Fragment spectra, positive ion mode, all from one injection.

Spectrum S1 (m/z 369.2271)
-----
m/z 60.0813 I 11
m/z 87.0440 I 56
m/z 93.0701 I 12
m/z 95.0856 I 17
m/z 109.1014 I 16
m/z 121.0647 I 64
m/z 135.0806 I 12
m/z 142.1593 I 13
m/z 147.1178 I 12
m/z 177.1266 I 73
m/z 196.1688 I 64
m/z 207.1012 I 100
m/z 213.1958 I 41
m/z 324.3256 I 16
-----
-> Composition C20H33O6+; not identified further. Another ion of the same compound would help confirm this. Estimated probability 0.93. Retention 2.4 min.
Peak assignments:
- m/z 87.0440 C4H7O2+
- m/z 93.0701 C7H9+
- m/z 95.0856 C7H11+
- m/z 109.1014 C8H13+
- m/z 121.0647 C8H9O+
- m/z 135.0806 C9H11O+
- m/z 177.1266 C12H17O+
- m/z 207.1012 C12H15O3+

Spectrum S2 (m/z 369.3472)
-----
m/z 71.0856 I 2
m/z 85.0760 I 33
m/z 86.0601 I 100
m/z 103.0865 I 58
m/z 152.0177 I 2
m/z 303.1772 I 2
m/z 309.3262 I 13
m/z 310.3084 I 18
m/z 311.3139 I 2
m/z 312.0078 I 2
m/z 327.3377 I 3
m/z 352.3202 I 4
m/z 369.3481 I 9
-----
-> Ion C22H45N2O2+, likely [M+H]+ of C22H44N2O2; structure open. Estimated probability 0.98. Retention 2.8 min.
Possible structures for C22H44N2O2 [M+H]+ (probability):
- CCCCCCCCCCCCCCCCCC(=O)NCCNC(C)=O (in silico): 17%
- none of these: 83%
Peak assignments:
- m/z 85.0760 C4H9N2+
- m/z 86.0601 C4H8NO+
- m/z 103.0865 C4H11N2O+
- m/z 309.3262 C20H41N2+ loss of C2H4O2
- m/z 310.3084 C20H40NO+ loss of C2H5NO
- m/z 352.3202 C22H42NO2+ loss of NH3
- m/z 369.3481 C22H45N2O2+ precursor

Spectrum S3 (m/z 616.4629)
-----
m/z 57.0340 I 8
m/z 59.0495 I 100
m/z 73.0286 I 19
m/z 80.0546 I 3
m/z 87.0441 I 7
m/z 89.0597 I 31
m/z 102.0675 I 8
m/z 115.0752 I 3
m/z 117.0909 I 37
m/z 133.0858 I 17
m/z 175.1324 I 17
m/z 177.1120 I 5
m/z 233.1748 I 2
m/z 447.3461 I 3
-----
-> [M+NH4]+ of C30H62O11: PPG (10), CC(O)COC(C)COC(C)COC(C)COC(C)COC(C)COC(C)COC(C)COC(C)COC(C)CO, or an isomer much like it. Likely class: Organooxygen compounds. Estimated probability 0.93. Retention 2.4 min.
Possible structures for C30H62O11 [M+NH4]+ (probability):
- PPG (10), CC(O)COC(C)COC(C)COC(C)COC(C)COC(C)COC(C)COC(C)COC(C)COC(C)CO: 46%
- CC(O)COC(C)COC(C)COC(C)COC(C)COCC(C)OCC(C)OCC(C)OCC(C)OCC(C)O: 6%
- none of these: 48%
Peak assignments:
- m/z 57.0340 C3H5O+
- m/z 59.0495 C3H7O+
- m/z 73.0286 C3H5O2+
- m/z 87.0441 C4H7O2+
- m/z 89.0597 C4H9O2+
- m/z 117.0909 C6H13O2+
- m/z 133.0858 C6H13O3+
- m/z 175.1324 C9H19O3+
- m/z 177.1120 C8H17O4+

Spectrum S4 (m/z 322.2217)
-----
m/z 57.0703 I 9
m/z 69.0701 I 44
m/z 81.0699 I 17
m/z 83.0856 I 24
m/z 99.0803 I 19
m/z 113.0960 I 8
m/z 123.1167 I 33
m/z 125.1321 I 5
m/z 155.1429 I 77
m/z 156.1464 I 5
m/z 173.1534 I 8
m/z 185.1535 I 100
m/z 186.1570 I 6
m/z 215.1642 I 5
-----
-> Ion C15H32NO6+, likely [M+NH4]+ of C15H28O6; structure open. Estimated probability 0.96. Retention 2.6 min.
Possible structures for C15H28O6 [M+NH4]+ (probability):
- 9-(acetyloxymethoxy)nonoxymethyl acetate, CC(=O)OCOCCCCCCCCCOCOC(C)=O: 16%
- none of these: 84%
Peak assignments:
- m/z 57.0703 C4H9+
- m/z 69.0701 C5H9+
- m/z 81.0699 C6H9+
- m/z 83.0856 C6H11+
- m/z 99.0803 C6H11O+
- m/z 113.0960 C7H13O+
- m/z 123.1167 C9H15+
- m/z 125.1321 C9H17+
- m/z 155.1429 C10H19O+
- m/z 173.1534 C10H21O2+
- m/z 185.1535 C11H21O2+
- m/z 215.1642 C12H23O3+

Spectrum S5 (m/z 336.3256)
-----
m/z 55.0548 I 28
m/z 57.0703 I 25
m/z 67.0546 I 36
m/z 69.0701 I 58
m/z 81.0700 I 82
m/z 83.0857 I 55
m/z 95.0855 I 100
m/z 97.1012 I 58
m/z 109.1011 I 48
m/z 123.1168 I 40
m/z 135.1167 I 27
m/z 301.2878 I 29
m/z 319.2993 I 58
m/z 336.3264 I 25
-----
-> Composition C22H42NO+; not identified further. Estimated probability 0.99. Retention 2.8 min.
Peak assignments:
- m/z 55.0548 C4H7+
- m/z 57.0703 C4H9+
- m/z 67.0546 C5H7+
- m/z 69.0701 C5H9+
- m/z 81.0700 C6H9+
- m/z 83.0857 C6H11+
- m/z 95.0855 C7H11+
- m/z 97.1012 C7H13+
- m/z 109.1011 C8H13+
- m/z 123.1168 C9H15+
- m/z 135.1167 C10H15+
- m/z 301.2878 C22H37+ loss of H2O + NH3
- m/z 319.2993 C22H39O+ loss of NH3
- m/z 336.3264 C22H42NO+ precursor

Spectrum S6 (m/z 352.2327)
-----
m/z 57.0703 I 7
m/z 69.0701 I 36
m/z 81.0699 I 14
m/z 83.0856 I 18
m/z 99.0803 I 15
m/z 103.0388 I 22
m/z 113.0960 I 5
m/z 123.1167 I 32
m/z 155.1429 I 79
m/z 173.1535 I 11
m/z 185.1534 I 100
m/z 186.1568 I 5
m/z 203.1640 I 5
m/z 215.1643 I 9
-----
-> Ion C16H34NO7+, likely [M+NH4]+ of C16H30O7; structure open. Estimated probability 0.98. Retention 2.6 min.
Peak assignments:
- m/z 57.0703 C4H9+
- m/z 69.0701 C5H9+
- m/z 81.0699 C6H9+
- m/z 83.0856 C6H11+
- m/z 99.0803 C6H11O+
- m/z 103.0388 C4H7O3+
- m/z 113.0960 C7H13O+
- m/z 123.1167 C9H15+
- m/z 155.1429 C10H19O+
- m/z 173.1535 C10H21O2+
- m/z 185.1534 C11H21O2+
- m/z 203.1640 C11H23O3+
- m/z 215.1643 C12H23O3+

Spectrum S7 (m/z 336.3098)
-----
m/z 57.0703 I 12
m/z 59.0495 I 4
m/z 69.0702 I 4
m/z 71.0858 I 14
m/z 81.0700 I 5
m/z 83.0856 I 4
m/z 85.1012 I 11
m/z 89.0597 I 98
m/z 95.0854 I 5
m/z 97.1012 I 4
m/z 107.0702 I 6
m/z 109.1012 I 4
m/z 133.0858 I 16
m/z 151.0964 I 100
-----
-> [M+NH4]+ of C18H38O4: Triethylene Glycol Monododecyl Ether, CCCCCCCCCCCCOCCOCCOCCO, or an isomer much like it. Likely class: Organooxygen compounds. Estimated probability 0.96. Retention 2.7 min.
Possible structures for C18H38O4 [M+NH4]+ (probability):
- Triethylene Glycol Monododecyl Ether, CCCCCCCCCCCCOCCOCCOCCO: 39%
- 2-[2-[2-(10-methylundecoxy)ethoxy]ethoxy]ethanol, CC(C)CCCCCCCCCOCCOCCOCCO: 3%
- none of these: 58%
Peak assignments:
- m/z 57.0703 C4H9+
- m/z 59.0495 C3H7O+
- m/z 69.0702 C5H9+
- m/z 71.0858 C5H11+
- m/z 81.0700 C6H9+
- m/z 85.1012 C6H13+
- m/z 95.0854 C7H11+
- m/z 107.0702 C4H11O3+
- m/z 151.0964 C6H15O4+

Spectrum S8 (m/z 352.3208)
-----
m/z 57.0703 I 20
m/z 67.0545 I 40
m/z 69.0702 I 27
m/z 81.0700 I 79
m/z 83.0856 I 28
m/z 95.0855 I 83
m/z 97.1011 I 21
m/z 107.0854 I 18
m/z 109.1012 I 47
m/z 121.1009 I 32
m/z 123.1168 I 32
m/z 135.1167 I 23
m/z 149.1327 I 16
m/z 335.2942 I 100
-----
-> Composition C22H42NO2+; not identified further. Estimated probability 1.00. Retention 2.8 min.
Peak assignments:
- m/z 57.0703 C4H9+
- m/z 67.0545 C5H7+
- m/z 69.0702 C5H9+
- m/z 81.0700 C6H9+
- m/z 83.0856 C6H11+
- m/z 95.0855 C7H11+
- m/z 97.1011 C7H13+
- m/z 107.0854 C8H11+
- m/z 109.1012 C8H13+
- m/z 121.1009 C9H13+
- m/z 123.1168 C9H15+
- m/z 135.1167 C10H15+
- m/z 149.1327 C11H17+
- m/z 335.2942 C22H39O2+ loss of NH3

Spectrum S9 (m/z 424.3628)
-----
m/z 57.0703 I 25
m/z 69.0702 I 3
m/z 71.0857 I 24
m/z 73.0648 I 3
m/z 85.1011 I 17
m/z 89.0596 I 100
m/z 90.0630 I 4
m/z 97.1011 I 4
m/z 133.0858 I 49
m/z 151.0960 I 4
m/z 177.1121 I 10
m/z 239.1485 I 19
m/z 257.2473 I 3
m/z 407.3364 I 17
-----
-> [M+NH4]+ of C22H46O6: Laureth-5, CCCCCCCCCCCCOCCOCCOCCOCCOCCO, or an isomer much like it. Likely class: Organooxygen compounds. Estimated probability 0.94. Retention 2.7 min.
Possible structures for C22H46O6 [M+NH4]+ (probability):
- Laureth-5, CCCCCCCCCCCCOCCOCCOCCOCCOCCO: 49%
- CCCCCC(C)CCCCCOCCOCCOCCOCCOCCO: 7%
- CCCCCCCCC(C)CCOCCOCCOCCOCCOCCO: 6%
- CCCCCCC(C)CCCCOCCOCCOCCOCCOCCO: 3%
- none of these: 35%
Peak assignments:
- m/z 57.0703 C4H9+
- m/z 71.0857 C5H11+
- m/z 85.1011 C6H13+
- m/z 151.0960 C6H15O4+
- m/z 239.1485 C10H23O6+
- m/z 407.3364 C22H47O6+ loss of NH3

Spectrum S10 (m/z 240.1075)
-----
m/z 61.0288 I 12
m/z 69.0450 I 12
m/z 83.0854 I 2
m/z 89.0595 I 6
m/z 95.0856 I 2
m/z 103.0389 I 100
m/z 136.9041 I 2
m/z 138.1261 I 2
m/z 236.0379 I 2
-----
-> Ion C8H18NO7+, likely [M+NH4]+ of C8H14O7; structure open. Likely class: Carboxylic acids and derivatives. Estimated probability 0.96. Retention 2.1 min.
Possible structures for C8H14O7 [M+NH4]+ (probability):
- acetyloxymethoxymethoxymethoxymethyl acetate, CC(=O)OCOCOCOCOC(C)=O: 21%
- CC(=O)OOCCOCCOOC(C)=O (in silico): 4%
- none of these: 75%
Peak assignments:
- m/z 61.0288 C2H5O2+
- m/z 89.0595 C4H9O2+
- m/z 103.0389 C4H7O3+

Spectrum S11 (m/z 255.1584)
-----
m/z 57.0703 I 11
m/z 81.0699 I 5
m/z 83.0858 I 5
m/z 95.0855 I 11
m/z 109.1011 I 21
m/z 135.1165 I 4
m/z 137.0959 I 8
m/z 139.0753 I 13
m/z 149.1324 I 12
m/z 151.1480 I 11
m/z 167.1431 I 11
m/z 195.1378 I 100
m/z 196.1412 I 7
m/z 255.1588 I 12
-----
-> Ion C14H23O4+, likely [M+H]+ of C14H22O4; structure open. Estimated probability 0.90. Retention 2.3 min.
Peak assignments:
- m/z 57.0703 C4H9+
- m/z 81.0699 C6H9+
- m/z 83.0858 C6H11+
- m/z 95.0855 C7H11+
- m/z 109.1011 C8H13+
- m/z 135.1165 C10H15+
- m/z 137.0959 C9H13O+
- m/z 139.0753 C8H11O2+
- m/z 149.1324 C11H17+
- m/z 151.1480 C11H19+
- m/z 167.1431 C11H19O+ loss of C3H4O3
- m/z 195.1378 C12H19O2+ loss of C2H4O2
- m/z 255.1588 C14H23O4+ precursor

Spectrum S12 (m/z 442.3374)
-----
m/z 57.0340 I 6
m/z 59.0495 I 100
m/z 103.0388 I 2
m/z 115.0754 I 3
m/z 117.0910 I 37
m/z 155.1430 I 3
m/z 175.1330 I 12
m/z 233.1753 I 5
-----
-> [M+NH4]+ of C21H44O8: PPG (7), CC(O)COC(C)COC(C)COC(C)COC(C)COC(C)COC(C)CO, or an isomer much like it. Likely class: Organooxygen compounds. Estimated probability 0.97. Retention 2.2 min.
Possible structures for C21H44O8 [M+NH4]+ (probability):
- PPG (7), CC(O)COC(C)COC(C)COC(C)COC(C)COC(C)COC(C)CO: 43%
- CC(O)COCC(C)OCC(C)OCC(C)OCC(C)OCC(C)OCC(C)O: 3%
- none of these: 54%
Peak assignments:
- m/z 57.0340 C3H5O+
- m/z 59.0495 C3H7O+
- m/z 117.0910 C6H13O2+
- m/z 175.1330 C9H19O3+
- m/z 233.1753 C12H25O4+

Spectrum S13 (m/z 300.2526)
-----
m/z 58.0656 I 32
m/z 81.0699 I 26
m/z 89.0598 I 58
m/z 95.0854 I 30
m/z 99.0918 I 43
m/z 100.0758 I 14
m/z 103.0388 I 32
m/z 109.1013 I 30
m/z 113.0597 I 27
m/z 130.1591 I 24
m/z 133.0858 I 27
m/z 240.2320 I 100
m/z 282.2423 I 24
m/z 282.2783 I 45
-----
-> Composition C17H34NO3+; not identified further. Estimated probability 0.97. Retention 2.4 min.
Peak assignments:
- m/z 58.0656 C3H8N+
- m/z 81.0699 C6H9+
- m/z 95.0854 C7H11+
- m/z 100.0758 C5H10NO+
- m/z 103.0388 C4H7O3+
- m/z 109.1013 C8H13+
- m/z 113.0597 C6H9O2+
- m/z 130.1591 C8H20N+
- m/z 240.2320 C15H30NO+ loss of C2H4O2
- m/z 282.2423 C17H32NO2+ loss of H2O

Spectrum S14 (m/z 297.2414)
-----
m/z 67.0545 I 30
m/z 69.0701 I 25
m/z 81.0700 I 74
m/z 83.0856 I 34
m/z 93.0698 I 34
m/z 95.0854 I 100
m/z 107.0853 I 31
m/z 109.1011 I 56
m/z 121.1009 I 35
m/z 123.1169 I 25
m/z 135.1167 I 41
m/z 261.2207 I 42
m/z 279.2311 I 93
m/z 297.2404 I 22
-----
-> Composition C18H33O3+; not identified further. Estimated probability 1.00. Retention 2.4 min.
Peak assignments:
- m/z 67.0545 C5H7+
- m/z 69.0701 C5H9+
- m/z 81.0700 C6H9+
- m/z 83.0856 C6H11+
- m/z 93.0698 C7H9+
- m/z 95.0854 C7H11+
- m/z 107.0853 C8H11+
- m/z 109.1011 C8H13+
- m/z 121.1009 C9H13+
- m/z 123.1169 C9H15+
- m/z 135.1167 C10H15+
- m/z 261.2207 C18H29O+ loss of 2 H2O
- m/z 279.2311 C18H31O2+ loss of H2O
- m/z 297.2404 C18H33O3+ precursor

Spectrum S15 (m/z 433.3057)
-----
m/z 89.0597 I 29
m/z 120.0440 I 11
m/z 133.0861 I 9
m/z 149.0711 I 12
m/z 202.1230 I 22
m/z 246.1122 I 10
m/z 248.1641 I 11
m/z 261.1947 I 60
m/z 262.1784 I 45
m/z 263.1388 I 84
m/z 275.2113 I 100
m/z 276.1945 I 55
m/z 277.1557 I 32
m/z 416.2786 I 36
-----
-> Level 4: C25H41N2O4+. Retention 2.5 min.
Peak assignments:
- m/z 120.0440 C7H6NO+
- m/z 149.0711 C8H9N2O+
- m/z 202.1230 C13H16NO+
- m/z 246.1122 C14H16NO3+
- m/z 248.1641 C15H22NO2+
- m/z 261.1947 C16H25N2O+
- m/z 262.1784 C16H24NO2+
- m/z 263.1388 C14H19N2O3+
- m/z 275.2113 C17H27N2O+
- m/z 276.1945 C17H26NO2+
- m/z 277.1557 C15H21N2O3+
- m/z 416.2786 C25H38NO4+ loss of NH3

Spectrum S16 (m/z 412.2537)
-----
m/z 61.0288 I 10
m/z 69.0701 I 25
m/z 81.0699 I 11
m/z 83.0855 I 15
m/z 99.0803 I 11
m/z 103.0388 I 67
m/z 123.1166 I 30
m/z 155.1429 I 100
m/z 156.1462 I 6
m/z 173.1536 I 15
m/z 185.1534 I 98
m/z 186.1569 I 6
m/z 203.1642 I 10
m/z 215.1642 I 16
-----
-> Ion C18H38NO9+, likely [M+NH4]+ of C18H34O9; structure open. Estimated probability 0.95. Retention 2.6 min.
Peak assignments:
- m/z 61.0288 C2H5O2+
- m/z 69.0701 C5H9+
- m/z 81.0699 C6H9+
- m/z 83.0855 C6H11+
- m/z 99.0803 C6H11O+
- m/z 103.0388 C4H7O3+
- m/z 123.1166 C9H15+
- m/z 155.1429 C10H19O+
- m/z 173.1536 C10H21O2+
- m/z 185.1534 C11H21O2+
- m/z 203.1642 C11H23O3+
- m/z 215.1642 C12H23O3+

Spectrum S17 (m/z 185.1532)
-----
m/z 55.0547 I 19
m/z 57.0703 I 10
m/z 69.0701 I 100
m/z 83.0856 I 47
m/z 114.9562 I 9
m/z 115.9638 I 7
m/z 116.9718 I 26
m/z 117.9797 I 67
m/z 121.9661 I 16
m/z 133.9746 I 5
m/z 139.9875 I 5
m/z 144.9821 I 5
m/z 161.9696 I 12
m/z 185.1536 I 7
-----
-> Ion C11H21O2+, likely [M+H]+ of C11H20O2; structure open. Estimated probability 0.96. Retention 2.6 min.
Possible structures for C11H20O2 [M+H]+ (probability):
- 3,7-dimethyloct-6-en-1-yl formate, CC(C)=CCCC(C)CCOC=O: 17%
- Rhodinyl formate, C=C(C)CCCC(C)CCOC=O: 17%
- (2,5-diethylcyclopentyl) acetate, CCC1CCC(CC)C1OC(C)=O: 8%
- none of these: 58%
Peak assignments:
- m/z 55.0547 C4H7+
- m/z 57.0703 C4H9+
- m/z 69.0701 C5H9+
- m/z 83.0856 C6H11+
- m/z 185.1536 C11H21O2+ precursor

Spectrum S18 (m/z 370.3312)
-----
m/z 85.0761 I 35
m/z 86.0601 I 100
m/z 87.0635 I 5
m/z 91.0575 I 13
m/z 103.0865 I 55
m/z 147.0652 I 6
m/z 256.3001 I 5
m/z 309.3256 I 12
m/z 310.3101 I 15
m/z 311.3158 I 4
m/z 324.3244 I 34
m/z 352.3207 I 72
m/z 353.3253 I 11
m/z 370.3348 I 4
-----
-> Composition C22H44NO3+; not identified further. Estimated probability 0.99. Retention 2.8 min.
Peak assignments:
- m/z 86.0601 C4H8NO+
- m/z 256.3001 C17H38N+
- m/z 310.3101 C20H40NO+ loss of C2H4O2
- m/z 324.3244 C21H42NO+ loss of CH2O2
- m/z 352.3207 C22H42NO2+ loss of H2O
- m/z 370.3348 C22H44NO3+ precursor

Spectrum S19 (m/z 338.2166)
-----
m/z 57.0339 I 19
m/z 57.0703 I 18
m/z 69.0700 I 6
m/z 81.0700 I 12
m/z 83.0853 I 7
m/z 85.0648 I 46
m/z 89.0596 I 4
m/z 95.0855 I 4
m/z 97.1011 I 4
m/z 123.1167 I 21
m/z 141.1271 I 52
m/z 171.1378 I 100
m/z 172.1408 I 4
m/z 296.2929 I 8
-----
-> Ion C15H32NO7+, likely [M+NH4]+ of C15H28O7; structure open. Estimated probability 0.96. Retention 2.5 min.
Peak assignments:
- m/z 57.0339 C3H5O+
- m/z 57.0703 C4H9+
- m/z 69.0700 C5H9+
- m/z 81.0700 C6H9+
- m/z 83.0853 C6H11+
- m/z 85.0648 C5H9O+
- m/z 89.0596 C4H9O2+
- m/z 95.0855 C7H11+
- m/z 97.1011 C7H13+
- m/z 123.1167 C9H15+
- m/z 141.1271 C9H17O+
- m/z 171.1378 C10H19O2+

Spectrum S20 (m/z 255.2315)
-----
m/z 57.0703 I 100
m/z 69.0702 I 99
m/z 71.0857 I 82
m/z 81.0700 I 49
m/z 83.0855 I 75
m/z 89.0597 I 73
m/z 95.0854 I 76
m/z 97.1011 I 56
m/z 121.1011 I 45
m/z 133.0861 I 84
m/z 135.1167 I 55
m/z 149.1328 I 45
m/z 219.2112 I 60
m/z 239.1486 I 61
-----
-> Composition C16H31O2+; not identified further. Likely class: Fatty Acyls. Estimated probability 1.00. Retention 2.5 min.
Peak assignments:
- m/z 57.0703 C4H9+
- m/z 69.0702 C5H9+
- m/z 71.0857 C5H11+
- m/z 81.0700 C6H9+
- m/z 83.0855 C6H11+
- m/z 95.0854 C7H11+
- m/z 97.1011 C7H13+
- m/z 121.1011 C9H13+
- m/z 135.1167 C10H15+
- m/z 219.2112 C16H27+ loss of 2 H2O

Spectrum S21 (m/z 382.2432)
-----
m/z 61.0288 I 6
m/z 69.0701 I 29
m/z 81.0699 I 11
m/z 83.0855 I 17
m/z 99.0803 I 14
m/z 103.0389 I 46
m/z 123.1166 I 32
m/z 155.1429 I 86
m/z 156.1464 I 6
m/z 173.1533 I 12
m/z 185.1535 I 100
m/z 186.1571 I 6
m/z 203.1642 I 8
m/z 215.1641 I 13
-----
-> Ion C17H36NO8+, likely [M+NH4]+ of C17H32O8; structure open. Estimated probability 0.95. Retention 2.6 min.
Peak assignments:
- m/z 61.0288 C2H5O2+
- m/z 69.0701 C5H9+
- m/z 81.0699 C6H9+
- m/z 83.0855 C6H11+
- m/z 99.0803 C6H11O+
- m/z 103.0389 C4H7O3+
- m/z 123.1166 C9H15+
- m/z 155.1429 C10H19O+
- m/z 173.1533 C10H21O2+
- m/z 185.1535 C11H21O2+
- m/z 203.1642 C11H23O3+
- m/z 215.1641 C12H23O3+

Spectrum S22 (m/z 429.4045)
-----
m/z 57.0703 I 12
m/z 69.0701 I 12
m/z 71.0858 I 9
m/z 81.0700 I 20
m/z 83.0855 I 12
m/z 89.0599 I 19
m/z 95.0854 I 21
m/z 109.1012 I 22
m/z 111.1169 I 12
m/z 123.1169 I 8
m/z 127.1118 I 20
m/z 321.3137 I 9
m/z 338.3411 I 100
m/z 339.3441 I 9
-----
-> Composition C25H53N2O3+; not identified further. Estimated probability 0.97. Retention 2.7 min.
Peak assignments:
- m/z 57.0703 C4H9+
- m/z 69.0701 C5H9+
- m/z 71.0858 C5H11+
- m/z 81.0700 C6H9+
- m/z 83.0855 C6H11+
- m/z 95.0854 C7H11+
- m/z 109.1012 C8H13+
- m/z 111.1169 C8H15+
- m/z 123.1169 C9H15+
- m/z 127.1118 C8H15O+
- m/z 321.3137 C22H41O+
- m/z 338.3411 C22H44NO+ loss of C3H9NO2

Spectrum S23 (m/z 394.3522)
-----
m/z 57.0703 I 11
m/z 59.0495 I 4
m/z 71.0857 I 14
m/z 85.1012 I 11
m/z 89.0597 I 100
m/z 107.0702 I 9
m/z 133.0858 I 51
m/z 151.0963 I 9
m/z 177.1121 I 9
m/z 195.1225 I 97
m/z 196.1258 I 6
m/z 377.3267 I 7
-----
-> Ion C21H48NO5+, likely [M+NH4]+ of C21H44O5; structure open. Likely class: Organooxygen compounds. Estimated probability 0.99. Retention 2.7 min.
Possible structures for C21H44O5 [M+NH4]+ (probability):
- 2-[2-[2-(2-tridecoxyethoxy)ethoxy]ethoxy]ethanol, CCCCCCCCCCCCCOCCOCCOCCOCCO: 30%
- 2-[2-[2-[2-(11-methyldodecoxy)ethoxy]ethoxy]ethoxy]ethanol, CC(C)CCCCCCCCCCOCCOCCOCCOCCO: 5%
- none of these: 65%
Peak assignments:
- m/z 57.0703 C4H9+
- m/z 71.0857 C5H11+
- m/z 85.1012 C6H13+
- m/z 107.0702 C4H11O3+
- m/z 151.0963 C6H15O4+
- m/z 195.1225 C8H19O5+
- m/z 377.3267 C21H45O5+ loss of NH3

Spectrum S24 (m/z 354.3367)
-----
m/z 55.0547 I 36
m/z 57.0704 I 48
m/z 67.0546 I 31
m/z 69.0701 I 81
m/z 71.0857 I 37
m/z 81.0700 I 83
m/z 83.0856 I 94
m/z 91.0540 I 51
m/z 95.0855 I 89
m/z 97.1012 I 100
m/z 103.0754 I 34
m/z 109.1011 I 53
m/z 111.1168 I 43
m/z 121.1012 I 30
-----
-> Composition C22H44NO2+; not identified further. Estimated probability 1.00. Retention 2.8 min.
Peak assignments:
- m/z 55.0547 C4H7+
- m/z 57.0704 C4H9+
- m/z 67.0546 C5H7+
- m/z 69.0701 C5H9+
- m/z 71.0857 C5H11+
- m/z 81.0700 C6H9+
- m/z 83.0856 C6H11+
- m/z 91.0540 C7H7+
- m/z 95.0855 C7H11+
- m/z 97.1012 C7H13+
- m/z 103.0754 C5H11O2+
- m/z 109.1011 C8H13+
- m/z 111.1168 C8H15+
- m/z 121.1012 C9H13+

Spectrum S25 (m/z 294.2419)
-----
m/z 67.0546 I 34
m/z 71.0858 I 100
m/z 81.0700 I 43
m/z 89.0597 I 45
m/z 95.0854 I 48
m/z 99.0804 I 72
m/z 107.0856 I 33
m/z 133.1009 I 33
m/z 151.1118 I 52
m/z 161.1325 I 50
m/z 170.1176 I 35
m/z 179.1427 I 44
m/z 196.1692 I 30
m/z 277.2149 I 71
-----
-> Composition C18H32NO2+; not identified further. Estimated probability 0.99. Retention 2.5 min.
Peak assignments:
- m/z 67.0546 C5H7+
- m/z 71.0858 C5H11+
- m/z 81.0700 C6H9+
- m/z 95.0854 C7H11+
- m/z 99.0804 C6H11O+
- m/z 107.0856 C8H11+
- m/z 133.1009 C10H13+
- m/z 151.1118 C10H15O+
- m/z 161.1325 C12H17+
- m/z 170.1176 C9H16NO2+
- m/z 179.1427 C12H19O+
- m/z 196.1692 C12H22NO+ loss of C6H10O
- m/z 277.2149 C18H29O2+ loss of NH3

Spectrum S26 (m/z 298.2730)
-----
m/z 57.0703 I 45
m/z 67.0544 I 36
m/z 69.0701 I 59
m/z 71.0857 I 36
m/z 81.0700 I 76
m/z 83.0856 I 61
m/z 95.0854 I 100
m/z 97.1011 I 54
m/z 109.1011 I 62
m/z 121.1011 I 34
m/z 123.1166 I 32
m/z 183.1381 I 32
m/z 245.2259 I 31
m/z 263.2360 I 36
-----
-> Composition C18H36NO2+; not identified further. Estimated probability 1.00. Retention 2.6 min.
Peak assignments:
- m/z 57.0703 C4H9+
- m/z 67.0544 C5H7+
- m/z 69.0701 C5H9+
- m/z 71.0857 C5H11+
- m/z 81.0700 C6H9+
- m/z 83.0856 C6H11+
- m/z 95.0854 C7H11+
- m/z 97.1011 C7H13+
- m/z 109.1011 C8H13+
- m/z 121.1011 C9H13+
- m/z 123.1166 C9H15+
- m/z 183.1381 C11H19O2+
- m/z 245.2259 C18H29+ loss of 2 H2O + NH3
- m/z 263.2360 C18H31O+ loss of H2O + NH3

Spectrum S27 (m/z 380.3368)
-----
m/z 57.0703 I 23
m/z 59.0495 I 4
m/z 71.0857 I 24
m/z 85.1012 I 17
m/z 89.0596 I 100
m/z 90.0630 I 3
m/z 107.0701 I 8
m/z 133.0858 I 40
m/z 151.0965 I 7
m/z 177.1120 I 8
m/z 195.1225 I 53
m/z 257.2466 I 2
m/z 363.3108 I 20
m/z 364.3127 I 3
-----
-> [M+NH4]+ of C20H42O5: 3,6,9,12-Tetraoxatetracosan-1-ol, CCCCCCCCCCCCOCCOCCOCCOCCO, or an isomer much like it. Likely class: Organooxygen compounds. Estimated probability 0.97. Retention 2.7 min.
Possible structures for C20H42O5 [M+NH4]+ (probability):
- 3,6,9,12-Tetraoxatetracosan-1-ol, CCCCCCCCCCCCOCCOCCOCCOCCO: 40%
- 2-[2-[2-[2-(5-methylundecoxy)ethoxy]ethoxy]ethoxy]ethanol, CCCCCCC(C)CCCCOCCOCCOCCOCCO: 5%
- none of these: 55%
Peak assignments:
- m/z 57.0703 C4H9+
- m/z 59.0495 C3H7O+
- m/z 71.0857 C5H11+
- m/z 85.1012 C6H13+
- m/z 107.0701 C4H11O3+
- m/z 151.0965 C6H15O4+
- m/z 195.1225 C8H19O5+
- m/z 363.3108 C20H43O5+ loss of NH3

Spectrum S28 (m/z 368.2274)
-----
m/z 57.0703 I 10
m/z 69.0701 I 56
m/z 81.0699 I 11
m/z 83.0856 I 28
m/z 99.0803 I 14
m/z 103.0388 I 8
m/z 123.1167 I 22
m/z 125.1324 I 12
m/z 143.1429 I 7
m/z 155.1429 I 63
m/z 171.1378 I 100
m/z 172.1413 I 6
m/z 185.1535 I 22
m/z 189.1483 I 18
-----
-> Ion C16H34NO8+, likely [M+NH4]+ of C16H30O8; structure open. Estimated probability 0.92. Retention 2.5 min.
Peak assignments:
- m/z 57.0703 C4H9+
- m/z 69.0701 C5H9+
- m/z 81.0699 C6H9+
- m/z 83.0856 C6H11+
- m/z 99.0803 C6H11O+
- m/z 103.0388 C4H7O3+
- m/z 123.1167 C9H15+
- m/z 125.1324 C9H17+
- m/z 143.1429 C9H19O+
- m/z 155.1429 C10H19O+
- m/z 171.1378 C10H19O2+
- m/z 185.1535 C11H21O2+
- m/z 189.1483 C10H21O3+

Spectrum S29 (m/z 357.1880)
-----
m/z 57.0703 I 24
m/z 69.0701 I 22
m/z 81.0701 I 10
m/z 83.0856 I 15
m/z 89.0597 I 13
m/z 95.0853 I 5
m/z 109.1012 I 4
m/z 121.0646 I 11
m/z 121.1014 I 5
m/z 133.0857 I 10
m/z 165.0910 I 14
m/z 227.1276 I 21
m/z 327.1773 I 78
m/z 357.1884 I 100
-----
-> Ion C16H30NaO7+, likely [M+Na]+ of C16H30O7; structure open. Another ion of the same compound would help confirm this. Estimated probability 0.92. Retention 2.6 min.
Peak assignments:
- m/z 57.0703 C4H9+
- m/z 69.0701 C5H9+
- m/z 81.0701 C6H9+
- m/z 83.0856 C6H11+
- m/z 89.0597 C4H9O2+
- m/z 95.0853 C7H11+
- m/z 109.1012 C8H13+
- m/z 121.0646 C8H9O+
- m/z 121.1014 C9H13+
- m/z 133.0857 C6H13O3+
- m/z 165.0910 C10H13O2+
- m/z 227.1276 C12H19O4+
- m/z 327.1773 C15H28NaO6+ loss of CH2O
- m/z 357.1884 C16H30NaO7+ precursor

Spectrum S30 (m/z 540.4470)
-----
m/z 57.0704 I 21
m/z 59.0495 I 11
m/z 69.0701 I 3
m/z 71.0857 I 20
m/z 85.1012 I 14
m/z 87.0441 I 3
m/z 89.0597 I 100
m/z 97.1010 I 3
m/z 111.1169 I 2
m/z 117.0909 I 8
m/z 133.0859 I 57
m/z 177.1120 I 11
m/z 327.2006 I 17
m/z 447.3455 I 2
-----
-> Ion C28H62NO8+, likely [M+NH4]+ of C28H58O8; structure open. Likely class: Organooxygen compounds. Estimated probability 0.98. Retention 2.7 min.
Possible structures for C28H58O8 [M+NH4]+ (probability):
- CCCCCCCCCCCCCCOCCOCCOCCOCCOCCOCCOCCO: 48%
- none of these: 52%
Peak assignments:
- m/z 57.0704 C4H9+
- m/z 59.0495 C3H7O+
- m/z 71.0857 C5H11+
- m/z 85.1012 C6H13+
- m/z 117.0909 C6H13O2+
- m/z 327.2006 C14H31O8+

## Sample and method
Acquired on: Q Exactive
Sample: method: Kinetex 2.6 um C18; run type: blank
Title: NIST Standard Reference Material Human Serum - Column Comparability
Keywords: GNPS, NIST, Serum, Chromatography
MassIVE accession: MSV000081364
